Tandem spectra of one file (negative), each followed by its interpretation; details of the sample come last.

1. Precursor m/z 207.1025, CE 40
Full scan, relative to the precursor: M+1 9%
93.0345	999	C6H5O-
137.0244	970	C7H5O3-
207.1024	757	C12H15O3- precursor
85.0658	186	C5H9O-
126.9292	119
78.9591	96
91.0185	86
143.0504	78	C10H7O-
102.8891	51
Which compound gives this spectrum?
C12H15O3-; most likely C12H16O3 as [M-H]-. No structure assigned. Likely class: Benzene and substituted derivatives. Estimated probability 1.00. It comes off at 22.7 min.
Ranked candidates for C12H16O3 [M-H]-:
- 36% Isoamyl salicylate, CC(C)CCOC(=O)c1ccccc1O
- 21% Amyl salicylate, CCCCCOC(=O)c1ccccc1O
- 4% 2-methylbutyl 2-hydroxybenzoate, CCC(C)COC(=O)c1ccccc1O
- 39% not listed

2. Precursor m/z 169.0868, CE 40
125.0970	999	C8H13O-
57.0344	44	C3H5O-
What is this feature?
C9H13O3-; most likely C9H14O3 as [M-H]-. No structure assigned. Estimated probability 0.92. It comes off at 22.8 min.
Ranked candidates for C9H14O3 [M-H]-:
- 6% 2-acetyl-1-propan-2-ylcyclopropane-1-carboxylic acid, CC(=O)C1CC1(C(=O)O)C(C)C
- 5% 5-pentanoyloxolan-2-one, CCCCC(=O)C1CCC(=O)O1
- 89% not listed

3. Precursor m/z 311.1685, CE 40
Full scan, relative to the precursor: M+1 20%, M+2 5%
311.1686	999	C17H27O3S- precursor
183.0119	467	C8H7O3S-
184.0191	49	C8H8O3S-•
234.7495	31
197.0275	30	C9H9O3S-
116.9283	26
70.9603	24
98.9189	23
72.0500	23
Annotation?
C17H27O3S-; most likely C17H28O3S as [M-H]-. No structure assigned. Likely class: Benzene and substituted derivatives. Estimated probability 0.97. It comes off at 22.9 min.
Ranked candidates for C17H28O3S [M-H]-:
- 13% 4-undecan-3-ylbenzenesulfonic acid, CCCCCCCCC(CC)c1ccc(S(=O)(=O)O)cc1
- 11% 4-undecan-6-ylbenzenesulfonic acid, CCCCCC(CCCCC)c1ccc(S(=O)(=O)O)cc1
- 7% C11-LAS, CCCCCCC(CCCC)c1ccc(S(=O)(=O)O)cc1
- 7% 4-undecan-2-ylbenzenesulfonic acid, CCCCCCCCCC(C)c1ccc(S(=O)(=O)O)cc1
- 62% not listed

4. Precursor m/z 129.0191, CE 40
85.0293	999	C4H5O2-
85.0655	971
59.0135	855	C2H3O2-
83.0139	687	C4H3O2-
83.0499	445
57.0345	388	C3H5O-
Best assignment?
Ion formula C5H5O4-; adduct and structure open. Estimated probability 1.00. It comes off at 22.8 min.

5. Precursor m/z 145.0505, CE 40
101.0605	999	C5H9O2-
83.0502	910	C5H7O-
145.0510	737	C6H9O4- precursor
99.0815	432
100.9258	327
113.0970	255
101.0671	224
Which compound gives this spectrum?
Ion formula C6H9O4-; adduct and structure open. Likely class: Fatty Acyls. Estimated probability 1.00. It comes off at 22.7 min.

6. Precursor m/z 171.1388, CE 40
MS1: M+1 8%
171.1389	999	C10H19O2- precursor
127.0764	59	C7H11O2-
96.9600	44
127.1126	23	C8H15O-
59.0136	12	C2H3O2-
83.0505	8	C5H7O-
87.0449	7	C4H7O2-
153.0927	6
Identity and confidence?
C10H19O2-; most likely C10H20O2 as [M-H]-. No structure assigned. Estimated probability 0.98. It comes off at 22.8 min.

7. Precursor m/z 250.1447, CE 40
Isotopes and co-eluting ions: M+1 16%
250.1449	999	C14H20NO3- precursor
178.0509	95	C9H8NO3-
179.0589	35	C9H9NO3-•
234.1134	30	C13H16NO3-
234.1937	29
205.1233	27	C13H17O2-
153.0060	21
166.0532	21
226.2646	19
142.8562	18
113.9555	17
Best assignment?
C14H20NO3-; most likely C14H21NO3 as [M-H]-. No structure assigned. Estimated probability 0.90. It comes off at 22.7 min.

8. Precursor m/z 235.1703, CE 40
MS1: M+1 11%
220.1468	999	C14H20O2-•
190.8489	261
235.1707	107	C15H23O2- precursor
205.1235	94	C13H17O2-
177.0917	68	C11H13O2-
99.9254	62
208.8588	60
220.1222	42
What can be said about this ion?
C15H23O2-; most likely C15H24O2 as [M-H]-. No structure assigned. Likely class: Phenols. Estimated probability 0.99. It comes off at 22.7 min.
Ranked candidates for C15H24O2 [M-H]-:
- 31% 2,6-di-tert-butyl-4-methoxyphenol, COc1cc(C(C)(C)C)c(O)c(C(C)(C)C)c1
- 16% 2,5-Di-tert-butyl-4-methoxyphenol, COc1cc(C(C)(C)C)c(O)cc1C(C)(C)C
- 53% not listed

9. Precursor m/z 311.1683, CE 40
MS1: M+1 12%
311.1689	999	C17H27O3S- precursor
183.0121	416	C8H7O3S-
197.0280	45	C9H9O3S-
184.0201	42	C8H8O3S-•
296.9235	22
198.0352	20
What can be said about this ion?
C17H27O3S-; most likely C17H28O3S as [M-H]-. No structure assigned. Likely class: Benzene and substituted derivatives. Estimated probability 0.99. It comes off at 22.7 min.
Ranked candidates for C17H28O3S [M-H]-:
- 13% 4-undecan-3-ylbenzenesulfonic acid, CCCCCCCCC(CC)c1ccc(S(=O)(=O)O)cc1
- 11% 4-undecan-6-ylbenzenesulfonic acid, CCCCCC(CCCCC)c1ccc(S(=O)(=O)O)cc1
- 7% C11-LAS, CCCCCCC(CCCC)c1ccc(S(=O)(=O)O)cc1
- 7% 4-undecan-2-ylbenzenesulfonic acid, CCCCCCCCCC(C)c1ccc(S(=O)(=O)O)cc1
- 62% not listed

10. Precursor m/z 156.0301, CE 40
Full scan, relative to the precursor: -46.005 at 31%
70.0297	999	C3H4NO-
112.0405	416	C5H6NO2-
96.9929	352	C4HO3-
116.9283	269
58.0295	260	C2H4NO-
138.9103	130
Which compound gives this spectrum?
Ion formula C6H6NO4-; adduct and structure open. Estimated probability 1.00. It comes off at 22.8 min.

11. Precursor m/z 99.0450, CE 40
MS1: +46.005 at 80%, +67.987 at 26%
57.0343	999	C3H5O-
99.0453	620	C5H7O2- precursor
80.9633	216
What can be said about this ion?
C5H7O2-; most likely C5H8O2 as [M-H]-. No structure assigned. Likely class: Organooxygen compounds. Estimated probability 0.98. It comes off at 22.8 min.
Ranked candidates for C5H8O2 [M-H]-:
- 30% penta-1,4-diene-2,4-diol, C=C(O)CC(=C)O
- 70% not listed

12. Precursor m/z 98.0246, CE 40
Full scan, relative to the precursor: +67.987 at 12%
98.0246	999	C4H4NO2- precursor
70.0296	55	C3H4NO-
79.9634	22
53.9881	19
What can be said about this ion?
Ion formula C4H4NO2-; adduct and structure open. Estimated probability 1.00. It comes off at 22.7 min.

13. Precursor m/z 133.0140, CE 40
115.0037	999	C4H3O4-
71.0139	466	C3H3O2-
133.0142	280	C4H5O5- precursor
73.0293	225
72.9928	95	C2HO3-
81.9320	95
Identity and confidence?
Ion formula C4H5O5-; adduct and structure open. Estimated probability 1.00. It comes off at 22.7 min.

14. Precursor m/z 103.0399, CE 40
57.0341	999	C3H5O-
103.0397	817	C4H7O3- precursor
59.0136	349	C2H3O2-
71.0502	223
Identity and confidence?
Ion formula C4H7O3-; adduct and structure open. Estimated probability 1.00. It comes off at 22.9 min.

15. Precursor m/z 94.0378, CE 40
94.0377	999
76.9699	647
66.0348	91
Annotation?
Unknown. It comes off at 22.9 min.

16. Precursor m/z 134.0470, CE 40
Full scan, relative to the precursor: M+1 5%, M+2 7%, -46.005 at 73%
134.0470	999	C5H4N5- precursor
107.0362	178	C4H3N4-
92.0250	45	C4H2N3-
90.9233	34
80.9649	22
103.8996	10
91.0551	10
Annotation?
Ion formula C5H4N5-; adduct and structure open. Estimated probability 1.00. It comes off at 22.9 min.

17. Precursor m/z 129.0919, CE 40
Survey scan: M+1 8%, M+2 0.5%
129.0920	999	C7H13O2- precursor
85.0293	28	C4H5O2-
59.0135	16	C2H3O2-
59.8929	14
56.9277	13
Best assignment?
C7H13O2-; most likely C7H14O2 as [M-H]-. No structure assigned. Estimated probability 0.91. It comes off at 22.8 min.

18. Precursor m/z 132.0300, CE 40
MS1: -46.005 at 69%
88.0402	999	C3H6NO2-
132.0299	614	C4H6NO4- precursor
115.0033	505	C4H3O4-
67.0297	197
71.0134	187	C3H3O2-
91.0298	185
69.9804	110
Best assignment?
Ion formula C4H6NO4-; adduct and structure open. Likely class: Carboxylic acids and derivatives. Estimated probability 1.00. It comes off at 22.7 min.

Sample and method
Mass spectrometer: Thermo Q Exactive HF-X Orbitrap
Method: data-dependent MS/MS, negative mode
Run type: pooled QC
This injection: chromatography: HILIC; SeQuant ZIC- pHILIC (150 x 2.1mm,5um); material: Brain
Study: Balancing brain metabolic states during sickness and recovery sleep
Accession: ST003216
